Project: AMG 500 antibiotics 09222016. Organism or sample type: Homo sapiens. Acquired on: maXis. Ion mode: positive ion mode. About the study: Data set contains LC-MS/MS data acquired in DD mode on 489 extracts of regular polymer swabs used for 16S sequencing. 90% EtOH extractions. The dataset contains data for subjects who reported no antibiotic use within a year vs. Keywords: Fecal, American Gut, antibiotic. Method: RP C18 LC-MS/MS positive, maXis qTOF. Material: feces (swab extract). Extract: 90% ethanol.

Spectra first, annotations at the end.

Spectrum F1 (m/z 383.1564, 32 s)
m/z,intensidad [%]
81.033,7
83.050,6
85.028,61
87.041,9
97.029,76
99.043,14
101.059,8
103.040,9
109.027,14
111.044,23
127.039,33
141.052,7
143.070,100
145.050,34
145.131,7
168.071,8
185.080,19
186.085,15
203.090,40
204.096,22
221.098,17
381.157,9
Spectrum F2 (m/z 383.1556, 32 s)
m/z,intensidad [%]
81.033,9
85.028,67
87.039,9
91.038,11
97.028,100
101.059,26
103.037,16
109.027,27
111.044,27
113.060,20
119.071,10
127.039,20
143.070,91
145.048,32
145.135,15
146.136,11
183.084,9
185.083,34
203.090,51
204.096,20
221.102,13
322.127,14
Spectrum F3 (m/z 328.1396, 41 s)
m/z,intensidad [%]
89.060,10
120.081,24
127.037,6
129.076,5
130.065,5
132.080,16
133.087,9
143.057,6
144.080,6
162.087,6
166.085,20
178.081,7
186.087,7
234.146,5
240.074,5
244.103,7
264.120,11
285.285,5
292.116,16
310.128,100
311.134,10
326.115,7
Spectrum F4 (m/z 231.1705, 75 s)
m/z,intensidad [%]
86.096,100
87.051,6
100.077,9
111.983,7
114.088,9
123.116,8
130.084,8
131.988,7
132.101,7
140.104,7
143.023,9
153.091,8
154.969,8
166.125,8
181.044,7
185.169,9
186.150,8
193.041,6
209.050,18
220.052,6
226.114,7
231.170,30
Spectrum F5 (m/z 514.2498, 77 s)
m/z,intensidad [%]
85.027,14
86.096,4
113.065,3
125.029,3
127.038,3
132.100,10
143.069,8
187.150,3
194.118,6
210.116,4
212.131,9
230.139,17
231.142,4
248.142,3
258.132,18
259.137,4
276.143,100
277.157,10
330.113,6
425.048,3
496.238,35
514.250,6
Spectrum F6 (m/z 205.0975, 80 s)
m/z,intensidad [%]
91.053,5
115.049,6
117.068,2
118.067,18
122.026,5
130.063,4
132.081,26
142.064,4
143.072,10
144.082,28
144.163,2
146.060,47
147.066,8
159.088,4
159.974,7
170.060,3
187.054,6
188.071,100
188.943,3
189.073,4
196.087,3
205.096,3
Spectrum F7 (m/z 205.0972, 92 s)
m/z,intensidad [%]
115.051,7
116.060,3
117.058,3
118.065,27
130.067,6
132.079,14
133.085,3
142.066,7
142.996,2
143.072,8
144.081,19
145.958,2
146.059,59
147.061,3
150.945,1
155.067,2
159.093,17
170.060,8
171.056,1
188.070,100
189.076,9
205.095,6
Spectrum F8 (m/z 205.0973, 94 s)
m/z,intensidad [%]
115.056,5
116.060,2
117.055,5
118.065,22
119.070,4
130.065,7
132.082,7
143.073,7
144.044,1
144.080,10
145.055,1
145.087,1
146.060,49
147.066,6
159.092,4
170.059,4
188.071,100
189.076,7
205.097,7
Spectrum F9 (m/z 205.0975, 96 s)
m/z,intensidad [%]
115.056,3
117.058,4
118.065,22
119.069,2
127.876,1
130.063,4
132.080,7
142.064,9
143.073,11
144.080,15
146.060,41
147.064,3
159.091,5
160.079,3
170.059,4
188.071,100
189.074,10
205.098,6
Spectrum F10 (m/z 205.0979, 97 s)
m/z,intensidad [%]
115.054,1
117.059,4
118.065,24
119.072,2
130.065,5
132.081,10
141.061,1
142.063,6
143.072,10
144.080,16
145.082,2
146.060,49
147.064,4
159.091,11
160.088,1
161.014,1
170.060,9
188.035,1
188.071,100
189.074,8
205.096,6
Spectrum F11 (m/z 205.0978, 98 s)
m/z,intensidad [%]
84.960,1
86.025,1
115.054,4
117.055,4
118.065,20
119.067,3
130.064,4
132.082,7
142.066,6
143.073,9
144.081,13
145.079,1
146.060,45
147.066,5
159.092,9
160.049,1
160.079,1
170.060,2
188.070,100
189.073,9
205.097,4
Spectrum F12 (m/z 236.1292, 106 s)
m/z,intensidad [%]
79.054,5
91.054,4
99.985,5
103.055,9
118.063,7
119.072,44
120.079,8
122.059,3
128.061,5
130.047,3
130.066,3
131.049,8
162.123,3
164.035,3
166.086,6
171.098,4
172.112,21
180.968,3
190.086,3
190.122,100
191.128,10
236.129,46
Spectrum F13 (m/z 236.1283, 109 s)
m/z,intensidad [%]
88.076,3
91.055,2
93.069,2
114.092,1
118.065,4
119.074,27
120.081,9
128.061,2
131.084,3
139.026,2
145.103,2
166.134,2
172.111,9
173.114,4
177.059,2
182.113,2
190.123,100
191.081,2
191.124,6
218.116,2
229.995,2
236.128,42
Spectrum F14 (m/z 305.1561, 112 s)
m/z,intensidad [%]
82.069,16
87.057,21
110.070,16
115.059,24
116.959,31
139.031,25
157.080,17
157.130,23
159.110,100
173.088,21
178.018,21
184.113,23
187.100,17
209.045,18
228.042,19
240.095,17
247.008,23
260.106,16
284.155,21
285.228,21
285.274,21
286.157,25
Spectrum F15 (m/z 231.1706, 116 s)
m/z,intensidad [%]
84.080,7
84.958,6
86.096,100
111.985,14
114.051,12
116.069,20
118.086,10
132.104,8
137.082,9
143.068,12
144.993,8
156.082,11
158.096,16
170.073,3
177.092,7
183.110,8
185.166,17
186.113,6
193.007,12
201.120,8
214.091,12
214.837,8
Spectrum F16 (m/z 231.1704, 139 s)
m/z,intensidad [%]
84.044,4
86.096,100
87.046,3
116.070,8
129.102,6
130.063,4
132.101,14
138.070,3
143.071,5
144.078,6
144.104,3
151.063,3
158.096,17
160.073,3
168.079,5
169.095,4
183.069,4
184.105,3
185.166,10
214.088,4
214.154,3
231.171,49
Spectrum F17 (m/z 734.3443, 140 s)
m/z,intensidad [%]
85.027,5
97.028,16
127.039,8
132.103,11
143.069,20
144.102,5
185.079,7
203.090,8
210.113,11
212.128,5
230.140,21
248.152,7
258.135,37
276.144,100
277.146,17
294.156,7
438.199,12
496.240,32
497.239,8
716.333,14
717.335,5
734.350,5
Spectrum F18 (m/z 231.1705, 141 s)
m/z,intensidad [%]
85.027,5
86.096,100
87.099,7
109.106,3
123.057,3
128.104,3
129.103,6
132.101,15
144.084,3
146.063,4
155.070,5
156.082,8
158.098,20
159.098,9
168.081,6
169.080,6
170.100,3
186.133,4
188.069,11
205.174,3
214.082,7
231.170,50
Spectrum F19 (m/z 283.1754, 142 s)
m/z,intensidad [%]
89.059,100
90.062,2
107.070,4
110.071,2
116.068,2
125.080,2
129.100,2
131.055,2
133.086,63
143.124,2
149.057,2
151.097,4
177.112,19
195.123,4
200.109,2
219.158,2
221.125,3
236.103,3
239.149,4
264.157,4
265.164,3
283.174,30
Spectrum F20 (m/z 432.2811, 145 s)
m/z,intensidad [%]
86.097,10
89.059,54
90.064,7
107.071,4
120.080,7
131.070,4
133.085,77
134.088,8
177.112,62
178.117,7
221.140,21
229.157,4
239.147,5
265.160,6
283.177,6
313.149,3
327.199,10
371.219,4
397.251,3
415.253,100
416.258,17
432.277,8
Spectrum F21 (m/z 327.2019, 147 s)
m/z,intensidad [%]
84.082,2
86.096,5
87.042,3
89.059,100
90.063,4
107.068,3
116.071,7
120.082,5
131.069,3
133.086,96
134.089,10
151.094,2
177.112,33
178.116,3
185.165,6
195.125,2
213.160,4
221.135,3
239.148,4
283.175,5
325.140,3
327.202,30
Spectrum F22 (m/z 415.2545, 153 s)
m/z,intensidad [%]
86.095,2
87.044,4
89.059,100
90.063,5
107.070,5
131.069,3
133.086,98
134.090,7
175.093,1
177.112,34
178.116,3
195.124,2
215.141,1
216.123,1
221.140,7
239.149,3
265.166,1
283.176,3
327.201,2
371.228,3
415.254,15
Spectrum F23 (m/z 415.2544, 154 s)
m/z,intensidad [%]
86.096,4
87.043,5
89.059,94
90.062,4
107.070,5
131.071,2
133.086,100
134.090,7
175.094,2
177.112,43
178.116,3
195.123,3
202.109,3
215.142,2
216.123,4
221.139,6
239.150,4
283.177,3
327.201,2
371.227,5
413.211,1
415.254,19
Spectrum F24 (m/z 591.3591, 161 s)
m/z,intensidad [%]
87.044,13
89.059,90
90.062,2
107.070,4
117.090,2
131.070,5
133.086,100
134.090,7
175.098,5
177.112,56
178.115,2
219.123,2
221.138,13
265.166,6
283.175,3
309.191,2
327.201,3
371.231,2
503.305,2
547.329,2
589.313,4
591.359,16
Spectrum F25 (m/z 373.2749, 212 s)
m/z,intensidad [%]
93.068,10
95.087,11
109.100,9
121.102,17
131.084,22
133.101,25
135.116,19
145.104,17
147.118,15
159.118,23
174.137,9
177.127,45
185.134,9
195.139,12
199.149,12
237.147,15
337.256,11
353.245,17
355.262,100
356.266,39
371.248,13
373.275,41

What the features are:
F1 (383.1564): Ion formula C15H27O11+; adduct and structure open.
Peak formulas, by exact mass: 81.033 C5H5O+; 85.028 C4H5O2+; 99.043 C5H7O2+; 101.059 C5H9O2+; 111.044 C6H7O2+; 127.039 C6H7O3+; 143.070 C7H11O3+; 185.080 C9H13O4+; 203.090 C9H15O5+
F2 (383.1556): Ion formula C15H27O11+; adduct and structure open.
Peak formulas, by exact mass: 81.033 C5H5O+; 85.028 C4H5O2+; 91.038 C3H7O3+; 97.028 C5H5O2+; 101.059 C5H9O2+; 111.044 C6H7O2+; 113.060 C6H9O2+; 127.039 C6H7O3+; 143.070 C7H11O3+; 203.090 C9H15O5+; 221.102 C9H17O6+
F3 (328.1396): C15H22NO7+; most likely C15H21NO7 as [M+H]+. No structure assigned.
Peak formulas, by exact mass: 89.060 C4H9O2+; 120.081 C8H10N+; 130.065 C9H8N+; 132.080 C9H10N+; 144.080 C10H10N+; 166.085 C9H12NO2+; 292.116 C15H18NO5+; 310.128 C15H20NO6+
Ranked candidates for C15H21NO7 [M+H]+: NC(Cc1ccccc1)C(=O)OCC(O)C(O)C(O)C(O)C=O 7%; O=CC(NC(Cc1ccccc1)C(=O)O)C(O)C(O)C(O)CO 6%; NC(Cc1ccccc1)C(=O)OCC1OC(O)(CO)C(O)C1O 3%; not listed 84%
F4 (231.1705): C11H23N2O3+; most likely C11H22N2O3 as [M+H]+. No structure assigned.
Peak formulas, by exact mass: 86.096 C5H12N+; 123.116 C9H15+; 132.101 C6H14NO2+; 153.091 C9H13O2+; 231.170 C11H23N2O3+ (precursor)
F5 (514.2498): No confident match or formula.
F6 (205.0975): Level 2: Tryptophan | C11H12N2O2 | [M+H]+ | NC(Cc1c[nH]c2ccccc12)C(=O)O.
Peak formulas, by exact mass: 115.049 C4H7N2O2+; 132.081 C9H10N+ (*Cc1c[nH]c2ccccc12); 146.060 C9H8NO+; 170.060 C11H8NO+; 205.096 C11H13N2O2+ (precursor)
F7 (205.0972): Level 2: Tryptophan | C11H12N2O2 | [M+H]+ | NC(Cc1c[nH]c2ccccc12)C(=O)O The spectrum does not separate it from O=C(O)CNCc1c[nH]c2ccccc12.
Peak formulas, by exact mass: 118.065 C8H8N+; 144.081 C10H10N+; 146.059 C9H8NO+; 170.060 C11H8NO+; 188.070 C11H10NO2+; 205.095 C11H13N2O2+ (precursor)
F8 (205.0973): Putatively Tryptophan (C11H12N2O2, [M+H]+): NC(Cc1c[nH]c2ccccc12)C(=O)O Ambiguous: O=C(O)CNCc1c[nH]c2ccccc12 fits too.
Peak formulas, by exact mass: 118.065 C8H8N+; 130.065 C9H8N+; 144.080 C10H10N+; 146.060 C9H8NO+; 159.092 C10H11N2+; 188.071 C11H10NO2+; 205.097 C11H13N2O2+ (precursor)
F9 (205.0975): Neutral formula C11H12N2O2 ([M+H]+); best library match Tryptophan, SMILES NC(Cc1c[nH]c2ccccc12)C(=O)O.
Peak formulas, by exact mass: 118.065 C8H8N+ (*c1c[nH]c2ccccc12); 132.080 C9H10N+ (*Cc1c[nH]c2ccccc12); 142.064 C10H8N+; 143.073 C10H9N+•; 144.080 C10H10N+; 146.060 C9H8NO+; 159.091 C10H11N2+ tryptophan immonium; 170.059 C11H8NO+; 188.071 C11H10NO2+; 205.098 C11H13N2O2+ (precursor)
F10 (205.0979): Ion formula C11H13N2O2+; adduct and structure open. Likely class: Indoles and derivatives.
Peak formulas, by exact mass: 118.065 C8H8N+; 130.065 C9H8N+; 132.081 C9H10N+; 144.080 C10H10N+; 146.060 C9H8NO+; 159.091 C10H11N2+; 170.060 C11H8NO+; 188.071 C11H10NO2+; 205.096 C11H13N2O2+ (precursor)
F11 (205.0978): Tryptophan, C11H12N2O2, [M+H]+, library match (level 2). SMILES NC(Cc1c[nH]c2ccccc12)C(=O)O The spectrum does not separate it from O=C(O)CNCc1c[nH]c2ccccc12.
Peak formulas, by exact mass: 115.054 C9H7+; 118.065 C8H8N+; 130.064 C9H8N+; 144.081 C10H10N+; 146.060 C9H8NO+; 159.092 C10H11N2+; 170.060 C11H8NO+; 188.070 C11H10NO2+; 205.097 C11H13N2O2+ (precursor)
F12 (236.1292): C13H18NO3+; most likely C13H17NO3 as [M+H]+. No structure assigned. Likely class: Carboxylic acids and derivatives.
Peak formulas, by exact mass: 79.054 C6H7+; 91.054 C7H7+; 103.055 C8H7+; 119.072 C8H9N+•; 131.049 C9H7O+; 166.086 C9H12NO2+; 172.112 C12H14N+; 190.122 C12H16NO+; 236.129 C13H18NO3+ (precursor)
Ranked candidates for C13H17NO3 [M+H]+: CC(=O)C(C)NC(Cc1ccccc1)C(=O)O (in silico) 19%; not listed 81%
F13 (236.1283): C13H18NO3+; most likely C13H17NO3 as [M+H]+. No structure assigned. Confidence 0.96.
Peak formulas, by exact mass: 118.065 C8H8N+; 119.074 C8H9N+•; 120.081 C8H10N+; 172.111 C12H14N+; 190.123 C12H16NO+; 236.128 C13H18NO3+ (precursor)
Ranked candidates for C13H17NO3 [M+H]+: CC(=O)C(C)NC(Cc1ccccc1)C(=O)O (in silico) 19%; not listed 81%
F14 (305.1561): Not annotated.
F15 (231.1706): C11H23N2O3+; most likely C11H22N2O3 as [M+H]+. No structure assigned.
Peak formulas, by exact mass: 84.080 C5H10N+; 86.096 C5H12N+; 116.069 C5H10NO2+; 118.086 C5H12NO2+
F16 (231.1704): C11H23N2O3+; most likely C11H22N2O3 as [M+H]+. No structure assigned. Likely class: Carboxylic acids and derivatives. Confidence 0.96.
Peak formulas, by exact mass: 86.096 C5H12N+; 116.070 C5H10NO2+; 129.102 C6H13N2O+; 132.101 C6H14NO2+; 231.171 C11H23N2O3+ (precursor)
F17 (734.3443): Best formula C34H49FN7O8P as [M+H]+; not identified further.
Peak formulas, by exact mass: 97.028 C5H5O2+; 127.039 C6H7O3+; 144.102 C7H14NO2+; 716.333 C34H48FN7O7P+; 734.350 C34H50FN7O8P+ (precursor)
F18 (231.1705): C11H23N2O3+; most likely C11H22N2O3 as [M+H]+. No structure assigned. Likely class: Carboxylic acids and derivatives.
Peak formulas, by exact mass: 86.096 C5H12N+; 132.101 C6H14NO2+; 231.170 C11H23N2O3+ (precursor)
F19 (283.1754): Level 3: C12H26O7 | [M+H]+ | Hexaethylene glycol or isomer | OCCOCCOCCOCCOCCOCCO.
Peak formulas, by exact mass: 89.059 C4H9O2+; 133.086 C6H13O3+; 177.112 C8H17O4+; 283.174 C12H27O7+ (precursor)
F20 (432.2811): Ion formula C18H42NO10+; adduct and structure open.
Peak formulas, by exact mass: 89.059 C4H9O2+; 131.070 C6H11O3+; 133.085 C6H13O3+; 177.112 C8H17O4+; 221.140 C13H19NO2+•; 229.157 C16H21O+; 415.253 C18H39O10+; 432.277 C18H42NO10+ (precursor)
F21 (327.2019): heptaethylene glycol, OCCOCCOCCOCCOCCOCCOCCO or a close isomer (C14H30O8, [M+H]+).
Peak formulas, by exact mass: 89.059 C4H9O2+; 133.086 C6H13O3+; 177.112 C8H17O4+; 283.175 C12H27O7+; 327.202 C14H31O8+ (precursor)
Ranked candidates for C14H30O8 [M+H]+: heptaethylene glycol, OCCOCCOCCOCCOCCOCCOCCO 47%; not listed 53%
F22 (415.2545): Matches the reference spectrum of Nonaethylene glycol. Formula C18H38O10, ion [M+H]+, structure O(CCO)CCOCCOCCOCCOCCOCCOCCOCCO.
Peak formulas, by exact mass: 87.044 C4H7O2+; 89.059 C4H9O2+ (*CCOCCO); 107.070 C4H11O3+ (*OCCOCCO); 131.069 C6H11O3+; 133.086 C6H13O3+ (*CCOCCOCCO); 177.112 C8H17O4+ (*CCOCCOCCOCCO); 239.149 C10H23O6+ (*OCCOCCOCCOCCOCCO); 327.201 C14H31O8+ (*OCCOCCOCCOCCOCCOCCOCCO); 415.254 C18H39O10+ (precursor)
F23 (415.2544): Nonaethylene glycol, C18H38O10, [M+H]+, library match (level 2). SMILES OCCOCCOCCOCCOCCOCCOCCOCCOCCO.
Peak formulas, by exact mass: 87.043 C4H7O2+; 89.059 C4H9O2+ (*CCOCCO); 107.070 C4H11O3+ (*OCCOCCO); 133.086 C6H13O3+ (*CCOCCOCCO); 177.112 C8H17O4+ (*CCOCCOCCOCCO); 327.201 C14H31O8+ (*OCCOCCOCCOCCOCCOCCOCCO); 371.227 C16H35O9+; 415.254 C18H39O10+ (precursor)
F24 (591.3591): [M+H]+, C26H54O14, OCCOCCOCCOCCOCCOCCOCCOCCOCCOCCOCCOCCOCCO, HO-PEG13-OH [level 2].
Peak formulas, by exact mass: 87.044 C4H7O2+; 89.059 C4H9O2+ (*CCOCCO); 117.090 C6H13O2+; 131.070 C6H11O3+; 133.086 C6H13O3+ (*CCOCCOCCO); 177.112 C8H17O4+ (*CCOCCOCCOCCO); 221.138 C10H21O5+ (*CCOCCOCCOCCOCCO); 591.359 C26H55O14+ (precursor)
F25 (373.2749): Ion formula C24H37O3+; adduct and structure open. Confidence 0.94.
Peak formulas, by exact mass: 109.100 C8H13+; 131.084 C10H11+; 133.101 C10H13+; 135.116 C10H15+; 177.127 C12H17O+; 237.147 C14H21O3+; 355.262 C24H35O2+; 373.275 C24H37O3+ (precursor)
